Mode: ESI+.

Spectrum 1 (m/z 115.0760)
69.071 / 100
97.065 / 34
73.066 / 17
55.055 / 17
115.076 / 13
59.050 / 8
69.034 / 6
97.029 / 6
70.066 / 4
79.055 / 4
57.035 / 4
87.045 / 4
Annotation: C6H11O2+; most likely C6H10O2 as [M+H]+. No structure assigned. Class: Lactones. Confidence 0.99. Eluted at 7.3 min.
Assigned peaks: 55.055 C4H7+ loss of C2H4O2; 59.050 C3H7O+ loss of C3H4O; 69.034 C4H5O+ loss of C2H6O; 69.071 C5H9+ loss of CH2O2; 73.066 C4H9O+ loss of C2H2O; 97.065 C6H9O+ loss of H2O; 115.076 precursor

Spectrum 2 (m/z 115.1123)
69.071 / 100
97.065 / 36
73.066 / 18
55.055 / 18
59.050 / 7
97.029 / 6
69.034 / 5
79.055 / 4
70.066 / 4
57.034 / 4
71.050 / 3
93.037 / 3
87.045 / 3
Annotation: C7H15O+; most likely C7H14O as [M+H]+. No structure assigned. Class: Organooxygen compounds. Confidence 0.94. Eluted at 7.2 min.
Assigned peaks: 55.055 C4H7+ loss of C3H8O; 59.050 C3H7O+ loss of C4H8; 69.071 C5H9+ loss of C2H6O; 73.066 C4H9O+ loss of C3H6

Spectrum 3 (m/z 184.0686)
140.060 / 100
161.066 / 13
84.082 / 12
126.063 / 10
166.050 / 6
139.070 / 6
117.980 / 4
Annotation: Not annotated. Eluted at 7.5 min.

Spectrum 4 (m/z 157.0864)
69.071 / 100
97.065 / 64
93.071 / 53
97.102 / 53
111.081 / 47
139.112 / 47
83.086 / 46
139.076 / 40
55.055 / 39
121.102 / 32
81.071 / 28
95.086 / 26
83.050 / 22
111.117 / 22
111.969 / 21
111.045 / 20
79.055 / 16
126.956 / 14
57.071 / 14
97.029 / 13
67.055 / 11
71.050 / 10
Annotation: Ion formula C8H13O3+; adduct and structure open. Confidence 0.99. Eluted at 7.4 min.
Assigned peaks: 55.055 C4H7+ loss of C4H6O3; 57.071 C4H9+ loss of C4H4O3; 67.055 C5H7+ loss of C3H6O3; 69.071 C5H9+ loss of C3H4O3; 71.050 C4H7O+ loss of C4H6O2; 79.055 C6H7+ loss of C2H6O3; 81.071 C6H9+ loss of C2H4O3; 83.050 C5H7O+ loss of C3H6O2; 83.086 C6H11+ loss of C2H2O3; 93.071 C7H9+ loss of CH2O2 + H2O; 95.086 C7H11+ loss of CH2O3; 97.029 C5H5O2+ loss of C3H8O; 97.065 C6H9O+ loss of C2H4O2; 111.045 C6H7O2+ loss of C2H6O; 111.081 C7H11O+ loss of CH2O2; 139.076 C8H11O2+ loss of H2O

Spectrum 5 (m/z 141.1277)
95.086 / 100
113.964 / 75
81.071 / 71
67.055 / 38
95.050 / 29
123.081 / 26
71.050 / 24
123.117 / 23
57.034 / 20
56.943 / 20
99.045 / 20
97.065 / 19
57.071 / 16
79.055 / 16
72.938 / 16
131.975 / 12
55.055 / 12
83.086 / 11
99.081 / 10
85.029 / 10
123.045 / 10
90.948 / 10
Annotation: C9H17O+; most likely C9H16O as [M+H]+. No structure assigned. Confidence 0.98. Eluted at 7.2 min.
Assigned peaks: 55.055 C4H7+ loss of C5H10O; 57.034 C3H5O+ loss of C6H12; 57.071 C4H9+ loss of C5H8O; 67.055 C5H7+ loss of C4H10O; 71.050 C4H7O+ loss of C5H10; 79.055 C6H7+ loss of C3H10O; 81.071 C6H9+ loss of C3H8O; 83.086 C6H11+ loss of C3H6O; 95.086 C7H11+ loss of C2H6O; 97.065 C6H9O+ loss of C3H8; 99.081 C6H11O+ loss of C3H6; 123.117 C9H15+ loss of H2O

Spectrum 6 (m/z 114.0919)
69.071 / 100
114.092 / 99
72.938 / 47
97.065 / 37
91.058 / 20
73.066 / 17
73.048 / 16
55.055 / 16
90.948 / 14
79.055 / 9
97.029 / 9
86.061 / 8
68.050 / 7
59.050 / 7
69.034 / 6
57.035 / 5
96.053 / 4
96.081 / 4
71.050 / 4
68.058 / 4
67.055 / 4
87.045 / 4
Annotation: Ion formula C6H12NO+; adduct and structure open. Confidence 1.00. Eluted at 7.3 min.
Assigned peaks: 55.055 C4H7+ loss of C2H5NO; 57.035 C3H5O+ loss of C3H7N; 59.050 C3H7O+ loss of C3H5N; 68.050 C4H6N+ loss of C2H6O; 69.034 C4H5O+ loss of C2H7N; 69.071 C5H9+ loss of CH3NO; 71.050 C4H7O+ loss of C2H5N; 73.066 C4H9O+ loss of C2H3N; 79.055 C6H7+ loss of H2O + NH3; 86.061 C4H8NO+ loss of C2H4; 96.081 C6H10N+ loss of H2O; 97.065 C6H9O+ loss of NH3; 114.092 precursor

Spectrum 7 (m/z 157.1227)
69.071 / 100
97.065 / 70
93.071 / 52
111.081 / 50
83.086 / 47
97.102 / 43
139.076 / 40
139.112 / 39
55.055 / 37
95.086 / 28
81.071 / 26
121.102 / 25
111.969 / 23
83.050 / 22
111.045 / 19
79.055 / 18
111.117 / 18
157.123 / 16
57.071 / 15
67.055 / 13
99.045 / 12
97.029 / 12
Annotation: C9H17O2+; most likely C9H16O2 as [M+H]+. No structure assigned. Confidence 0.99. Eluted at 7.7 min.
Assigned peaks: 55.055 C4H7+ loss of C5H10O2; 57.071 C4H9+ loss of C5H8O2; 67.055 C5H7+ loss of C4H10O2; 69.071 C5H9+ loss of C4H8O2; 79.055 C6H7+ loss of C3H10O2; 81.071 C6H9+ loss of C3H8O2; 83.050 C5H7O+ loss of C4H10O; 83.086 C6H11+ loss of C3H6O2; 93.071 C7H9+ loss of C2H8O2; 95.086 C7H11+ loss of C2H6O2; 97.065 C6H9O+ loss of C3H8O; 97.102 C7H13+ loss of C2H4O2; 99.045 C5H7O2+ loss of C4H10; 111.081 C7H11O+ loss of C2H6O; 111.117 C8H15+ loss of CH2O2; 121.102 C9H13+ loss of 2 H2O; 139.112 C9H15O+ loss of H2O; 157.123 precursor

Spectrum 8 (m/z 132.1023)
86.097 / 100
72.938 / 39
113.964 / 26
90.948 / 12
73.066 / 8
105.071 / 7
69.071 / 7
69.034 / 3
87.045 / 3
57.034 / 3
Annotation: C6H14NO2+; most likely C6H13NO2 as [M+H]+. No structure assigned. Class: Carboxylic acids and derivatives. Confidence 0.99. Eluted at 7.2 min.
Assigned peaks: 69.071 C5H9+ loss of CH5NO2; 73.066 C4H9O+ loss of C2H5NO; 86.097 C5H12N+ loss of CH2O2
Possible structures for C6H13NO2 [M+H]+ (probability): Leucine, CC(C)CC(N)C(=O)O: 0.25; Isoleucine, CCC(C)C(N)C(=O)O: 0.11; Norleucine, CCCCC(N)C(=O)O: 0.03; other: 0.61

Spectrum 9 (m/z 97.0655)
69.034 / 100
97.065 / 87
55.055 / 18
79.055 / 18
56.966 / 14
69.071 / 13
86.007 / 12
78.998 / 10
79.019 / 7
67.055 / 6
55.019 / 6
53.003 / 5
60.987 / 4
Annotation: Ion formula C6H9O+; adduct and structure open. Confidence 1.00. Eluted at 7.2 min.
Assigned peaks: 53.003 C3HO+ loss of C3H8; 55.019 C3H3O+ loss of C3H6; 55.055 C4H7+ loss of C2H2O; 67.055 C5H7+ loss of CH2O; 69.034 C4H5O+ loss of C2H4; 69.071 C5H9+ loss of CO; 79.055 C6H7+ loss of H2O; 97.065 precursor

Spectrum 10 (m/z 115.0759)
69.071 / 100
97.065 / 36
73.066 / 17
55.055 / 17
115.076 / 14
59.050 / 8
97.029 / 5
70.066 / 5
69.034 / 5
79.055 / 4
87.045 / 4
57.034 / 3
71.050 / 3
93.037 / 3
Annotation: C6H11O2+; most likely C6H10O2 as [M+H]+. No structure assigned. Class: Lactones. Confidence 0.99. Eluted at 7.6 min.
Assigned peaks: 55.055 C4H7+ loss of C2H4O2; 59.050 C3H7O+ loss of C3H4O; 69.034 C4H5O+ loss of C2H6O; 69.071 C5H9+ loss of CH2O2; 73.066 C4H9O+ loss of C2H2O; 97.065 C6H9O+ loss of H2O; 115.076 precursor

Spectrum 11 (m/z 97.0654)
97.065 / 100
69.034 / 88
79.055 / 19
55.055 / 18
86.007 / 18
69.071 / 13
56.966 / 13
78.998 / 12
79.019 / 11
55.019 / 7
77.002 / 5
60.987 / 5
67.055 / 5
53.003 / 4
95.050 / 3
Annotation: Ion formula C6H9O+; adduct and structure open. Confidence 1.00. Eluted at 7.7 min.
Assigned peaks: 53.003 C3HO+ loss of C3H8; 55.019 C3H3O+ loss of C3H6; 55.055 C4H7+ loss of C2H2O; 67.055 C5H7+ loss of CH2O; 69.034 C4H5O+ loss of C2H4; 69.071 C5H9+ loss of CO; 79.055 C6H7+ loss of H2O; 97.065 precursor

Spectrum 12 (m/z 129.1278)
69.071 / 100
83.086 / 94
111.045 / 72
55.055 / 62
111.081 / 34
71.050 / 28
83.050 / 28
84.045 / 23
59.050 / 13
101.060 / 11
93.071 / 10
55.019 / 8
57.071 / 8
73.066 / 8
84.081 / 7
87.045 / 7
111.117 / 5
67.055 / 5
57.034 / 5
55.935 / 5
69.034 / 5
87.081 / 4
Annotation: C8H17O+; most likely C8H16O as [M+H]+. No structure assigned. Confidence 0.96. Eluted at 7.5 min.
Assigned peaks: 55.055 C4H7+ loss of C4H10O; 57.034 C3H5O+ loss of C5H12; 57.071 C4H9+ loss of C4H8O; 59.050 C3H7O+ loss of C5H10; 67.055 C5H7+ loss of C3H10O; 69.071 C5H9+ loss of C3H8O; 71.050 C4H7O+ loss of C4H10; 73.066 C4H9O+ loss of C4H8; 83.086 C6H11+ loss of C2H6O; 87.081 C5H11O+ loss of C3H6; 111.117 C8H15+ loss of H2O
Possible structures for C8H16O [M+H]+ (probability): 1-Octen-3-ol, C=CC(O)CCCCC: 0.11; 3,4-dimethylhexanal, CCC(C)C(C)CC=O: 0.03; other: 0.86

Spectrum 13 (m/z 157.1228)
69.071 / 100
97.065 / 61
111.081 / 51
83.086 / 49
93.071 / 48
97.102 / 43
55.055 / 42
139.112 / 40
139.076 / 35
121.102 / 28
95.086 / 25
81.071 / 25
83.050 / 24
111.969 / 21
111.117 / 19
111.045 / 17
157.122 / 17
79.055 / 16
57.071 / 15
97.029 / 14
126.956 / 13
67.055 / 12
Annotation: C9H17O2+; most likely C9H16O2 as [M+H]+. No structure assigned. Confidence 0.99. Eluted at 7.4 min.
Assigned peaks: 55.055 C4H7+ loss of C5H10O2; 57.071 C4H9+ loss of C5H8O2; 67.055 C5H7+ loss of C4H10O2; 69.071 C5H9+ loss of C4H8O2; 79.055 C6H7+ loss of C3H10O2; 81.071 C6H9+ loss of C3H8O2; 83.050 C5H7O+ loss of C4H10O; 83.086 C6H11+ loss of C3H6O2; 93.071 C7H9+ loss of C2H8O2; 95.086 C7H11+ loss of C2H6O2; 97.065 C6H9O+ loss of C3H8O; 97.102 C7H13+ loss of C2H4O2; 111.081 C7H11O+ loss of C2H6O; 111.117 C8H15+ loss of CH2O2; 121.102 C9H13+ loss of 2 H2O; 139.112 C9H15O+ loss of H2O; 157.122 precursor

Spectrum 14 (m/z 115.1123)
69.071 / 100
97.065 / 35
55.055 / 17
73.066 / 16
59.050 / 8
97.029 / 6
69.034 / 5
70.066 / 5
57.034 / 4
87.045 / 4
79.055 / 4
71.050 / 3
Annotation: C7H15O+; most likely C7H14O as [M+H]+. No structure assigned. Class: Organooxygen compounds. Confidence 0.94. Eluted at 7.5 min.
Assigned peaks: 55.055 C4H7+ loss of C3H8O; 57.034 C3H5O+ loss of C4H10; 59.050 C3H7O+ loss of C4H8; 69.071 C5H9+ loss of C2H6O; 73.066 C4H9O+ loss of C3H6

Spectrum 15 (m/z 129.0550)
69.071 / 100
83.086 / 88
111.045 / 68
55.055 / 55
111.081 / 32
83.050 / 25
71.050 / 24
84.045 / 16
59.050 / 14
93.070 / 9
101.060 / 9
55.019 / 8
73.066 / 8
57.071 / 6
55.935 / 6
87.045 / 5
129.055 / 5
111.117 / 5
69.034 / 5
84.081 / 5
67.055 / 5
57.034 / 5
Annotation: Ion formula C6H9O3+; adduct and structure open. Possibly formed in the source. Confidence 0.99. Eluted at 7.8 min.
Assigned peaks: 55.019 C3H3O+ loss of C3H6O2; 55.055 C4H7+ loss of C2H2O3; 57.034 C3H5O+ loss of C3H4O2; 57.071 C4H9+ loss of C2O3; 59.050 C3H7O+ loss of C3H2O2; 67.055 C5H7+ loss of CH2O3; 69.034 C4H5O+ loss of C2H4O2; 71.050 C4H7O+ loss of C2H2O2; 73.066 C4H9O+ loss of C2O2; 83.050 C5H7O+ loss of CH2O2; 87.045 C4H7O2+ loss of C2H2O; 101.060 C5H9O2+ loss of CO; 111.045 C6H7O2+ loss of H2O; 129.055 precursor

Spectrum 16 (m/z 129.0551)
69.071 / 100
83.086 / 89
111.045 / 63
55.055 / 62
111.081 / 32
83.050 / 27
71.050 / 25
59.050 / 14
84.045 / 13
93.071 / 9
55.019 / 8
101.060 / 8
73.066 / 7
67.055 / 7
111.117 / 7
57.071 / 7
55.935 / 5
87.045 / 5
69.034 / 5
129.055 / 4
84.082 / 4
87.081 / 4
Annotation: Ion formula C6H9O3+; adduct and structure open. Possibly formed in the source. Confidence 0.99. Eluted at 7.5 min.
Assigned peaks: 55.019 C3H3O+ loss of C3H6O2; 55.055 C4H7+ loss of C2H2O3; 57.071 C4H9+ loss of C2O3; 59.050 C3H7O+ loss of C3H2O2; 67.055 C5H7+ loss of CH2O3; 69.034 C4H5O+ loss of C2H4O2; 71.050 C4H7O+ loss of C2H2O2; 73.066 C4H9O+ loss of C2O2; 83.050 C5H7O+ loss of CH2O2; 87.045 C4H7O2+ loss of C2H2O; 101.060 C5H9O2+ loss of CO; 111.045 C6H7O2+ loss of H2O; 129.055 precursor

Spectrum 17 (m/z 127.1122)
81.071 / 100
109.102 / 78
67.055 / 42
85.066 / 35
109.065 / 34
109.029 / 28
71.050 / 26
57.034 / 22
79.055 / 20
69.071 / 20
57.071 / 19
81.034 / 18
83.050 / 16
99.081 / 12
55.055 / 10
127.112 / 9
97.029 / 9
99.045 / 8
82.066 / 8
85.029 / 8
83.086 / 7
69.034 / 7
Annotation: Ion formula C8H15O+; adduct and structure open. Confidence 1.00. Eluted at 7.5 min.
Assigned peaks: 55.055 C4H7+ loss of C4H8O; 57.034 C3H5O+ loss of C5H10; 57.071 C4H9+ loss of C4H6O; 67.055 C5H7+ loss of C3H8O; 69.034 C4H5O+ loss of C4H10; 69.071 C5H9+ loss of C3H6O; 71.050 C4H7O+ loss of C4H8; 79.055 C6H7+ loss of C2H8O; 81.071 C6H9+ loss of C2H6O; 83.050 C5H7O+ loss of C3H8; 83.086 C6H11+ loss of C2H4O; 85.066 C5H9O+ loss of C3H6; 99.081 C6H11O+ loss of C2H4; 109.102 C8H13+ loss of H2O; 127.112 precursor

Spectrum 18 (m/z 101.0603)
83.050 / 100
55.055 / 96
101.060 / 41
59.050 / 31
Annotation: Ion formula C5H9O2+; adduct and structure open. Class: Lactones. Confidence 1.00. Eluted at 7.5 min.
Assigned peaks: 55.055 C4H7+ loss of CH2O2; 59.050 C3H7O+ loss of C2H2O; 83.050 C5H7O+ loss of H2O; 101.060 precursor

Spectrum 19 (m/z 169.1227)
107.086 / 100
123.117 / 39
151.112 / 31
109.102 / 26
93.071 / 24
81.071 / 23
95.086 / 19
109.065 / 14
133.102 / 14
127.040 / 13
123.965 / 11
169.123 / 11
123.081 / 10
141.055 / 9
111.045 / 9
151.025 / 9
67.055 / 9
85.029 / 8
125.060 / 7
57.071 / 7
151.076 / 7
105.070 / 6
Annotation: C10H17O2+; most likely C10H16O2 as [M+H]+. No structure assigned. Confidence 0.98. Eluted at 7.2 min.
Assigned peaks: 57.071 C4H9+ loss of C6H8O2; 67.055 C5H7+ loss of C5H10O2; 81.071 C6H9+ loss of C4H8O2; 85.029 C4H5O2+ loss of C6H12; 93.071 C7H9+ loss of C3H8O2; 95.086 C7H11+ loss of C3H6O2; 105.070 C8H9+ loss of C2H8O2; 107.086 C8H11+ loss of C2H6O2; 109.065 C7H9O+ loss of C3H8O; 109.102 C8H13+ loss of C2H4O2; 111.045 C6H7O2+ loss of C4H10; 123.081 C8H11O+ loss of C2H6O; 123.117 C9H15+ loss of CH2O2; 125.060 C7H9O2+ loss of C3H8; 133.102 C10H13+ loss of 2 H2O; 151.112 C10H15O+ loss of H2O; 169.123 precursor

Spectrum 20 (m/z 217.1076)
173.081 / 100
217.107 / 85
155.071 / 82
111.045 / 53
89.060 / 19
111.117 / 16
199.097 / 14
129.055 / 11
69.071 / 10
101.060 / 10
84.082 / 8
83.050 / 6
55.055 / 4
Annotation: Ion formula C10H17O5+; adduct and structure open. Confidence 0.99. Eluted at 7.2 min.
Assigned peaks: 55.055 C4H7+ loss of C6H10O5; 69.071 C5H9+ loss of C5H8O5; 83.050 C5H7O+ loss of C5H10O4; 89.060 C4H9O2+ loss of C6H8O3; 101.060 C5H9O2+ loss of C5H8O3; 111.045 C6H7O2+ loss of C4H10O3; 111.117 C8H15+ loss of C2H2O5; 129.055 C6H9O3+ loss of C4H8O2; 155.071 C8H11O3+ loss of C2H6O2; 173.081 C8H13O4+ loss of C2H4O; 199.097 C10H15O4+ loss of H2O; 217.107 precursor

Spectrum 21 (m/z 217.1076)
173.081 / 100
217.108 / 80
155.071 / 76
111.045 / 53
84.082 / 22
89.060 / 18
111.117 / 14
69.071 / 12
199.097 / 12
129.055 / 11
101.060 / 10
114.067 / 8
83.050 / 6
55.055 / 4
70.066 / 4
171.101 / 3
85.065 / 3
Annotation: Formula C10H16O5 ([M+H]+), rings plus double bonds: 3. No structure assigned. Eluted at 7.5 min.
Assigned peaks: 55.055 C4H7+ loss of C6H10O5; 69.071 C5H9+ loss of C5H8O5; 83.050 C5H7O+ loss of C5H10O4; 89.060 C4H9O2+ loss of C6H8O3; 101.060 C5H9O2+ loss of C5H8O3; 111.045 C6H7O2+ loss of C4H10O3; 111.117 C8H15+ loss of C2H2O5; 129.055 C6H9O3+ loss of C4H8O2; 155.071 C8H11O3+ loss of C2H6O2; 173.081 C8H13O4+ loss of C2H4O; 199.097 C10H15O4+ loss of H2O; 217.108 precursor

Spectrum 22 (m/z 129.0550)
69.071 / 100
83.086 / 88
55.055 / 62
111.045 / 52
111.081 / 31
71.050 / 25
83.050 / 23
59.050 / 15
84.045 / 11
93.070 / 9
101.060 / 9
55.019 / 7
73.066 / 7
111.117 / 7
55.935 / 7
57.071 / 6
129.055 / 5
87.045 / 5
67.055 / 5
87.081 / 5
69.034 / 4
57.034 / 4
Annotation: Ion formula C6H9O3+; adduct and structure open. Possibly formed in the source. Confidence 0.99. Eluted at 7.2 min.
Assigned peaks: 55.019 C3H3O+ loss of C3H6O2; 55.055 C4H7+ loss of C2H2O3; 57.071 C4H9+ loss of C2O3; 59.050 C3H7O+ loss of C3H2O2; 67.055 C5H7+ loss of CH2O3; 69.034 C4H5O+ loss of C2H4O2; 71.050 C4H7O+ loss of C2H2O2; 73.066 C4H9O+ loss of C2O2; 83.050 C5H7O+ loss of CH2O2; 87.045 C4H7O2+ loss of C2H2O; 101.060 C5H9O2+ loss of CO; 111.045 C6H7O2+ loss of H2O; 129.055 precursor

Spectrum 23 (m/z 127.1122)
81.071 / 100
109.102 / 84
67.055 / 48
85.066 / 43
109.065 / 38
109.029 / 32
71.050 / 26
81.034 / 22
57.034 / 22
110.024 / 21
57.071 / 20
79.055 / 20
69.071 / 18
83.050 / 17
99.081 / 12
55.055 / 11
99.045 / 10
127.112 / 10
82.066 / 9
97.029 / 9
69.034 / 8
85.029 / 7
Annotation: Ion formula C8H15O+; adduct and structure open. Confidence 1.00. Eluted at 7.7 min.
Assigned peaks: 55.055 C4H7+ loss of C4H8O; 57.034 C3H5O+ loss of C5H10; 57.071 C4H9+ loss of C4H6O; 67.055 C5H7+ loss of C3H8O; 69.034 C4H5O+ loss of C4H10; 69.071 C5H9+ loss of C3H6O; 71.050 C4H7O+ loss of C4H8; 79.055 C6H7+ loss of C2H8O; 81.071 C6H9+ loss of C2H6O; 83.050 C5H7O+ loss of C3H8; 85.066 C5H9O+ loss of C3H6; 99.081 C6H11O+ loss of C2H4; 109.102 C8H13+ loss of H2O; 127.112 precursor

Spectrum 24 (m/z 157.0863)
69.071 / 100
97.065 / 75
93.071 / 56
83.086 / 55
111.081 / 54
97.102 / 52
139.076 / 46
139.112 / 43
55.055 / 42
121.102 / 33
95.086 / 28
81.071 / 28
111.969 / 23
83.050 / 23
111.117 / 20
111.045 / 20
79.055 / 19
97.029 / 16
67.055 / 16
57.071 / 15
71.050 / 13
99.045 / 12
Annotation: Ion formula C8H13O3+; adduct and structure open. Confidence 0.98. Eluted at 7.7 min.
Assigned peaks: 55.055 C4H7+ loss of C4H6O3; 57.071 C4H9+ loss of C4H4O3; 67.055 C5H7+ loss of C3H6O3; 69.071 C5H9+ loss of C3H4O3; 71.050 C4H7O+ loss of C4H6O2; 79.055 C6H7+ loss of C2H6O3; 81.071 C6H9+ loss of C2H4O3; 83.050 C5H7O+ loss of C3H6O2; 83.086 C6H11+ loss of C2H2O3; 93.071 C7H9+ loss of CH2O2 + H2O; 95.086 C7H11+ loss of CH2O3; 97.029 C5H5O2+ loss of C3H8O; 97.065 C6H9O+ loss of C2H4O2; 99.045 C5H7O2+ loss of C3H6O; 111.045 C6H7O2+ loss of C2H6O; 111.081 C7H11O+ loss of CH2O2; 139.076 C8H11O2+ loss of H2O

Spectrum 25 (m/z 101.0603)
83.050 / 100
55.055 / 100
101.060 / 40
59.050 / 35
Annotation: Ion formula C5H9O2+; adduct and structure open. Class: Lactones. Confidence 1.00. Eluted at 7.7 min.
Assigned peaks: 55.055 C4H7+ loss of CH2O2; 59.050 C3H7O+ loss of C2H2O; 83.050 C5H7O+ loss of H2O; 101.060 precursor

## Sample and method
Species: Mus musculus
Instrument: Q-Exactive
Preparation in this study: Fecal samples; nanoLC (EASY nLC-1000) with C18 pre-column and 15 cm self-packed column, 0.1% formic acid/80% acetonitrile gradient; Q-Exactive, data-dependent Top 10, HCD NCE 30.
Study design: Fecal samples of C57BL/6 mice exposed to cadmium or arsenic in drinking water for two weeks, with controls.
Method: nanoLC Q-Exactive positive DDA
Medium: drinking water
Material: feces
Strain: C57BL/6
Time: 2 weeks exposure
Dataset: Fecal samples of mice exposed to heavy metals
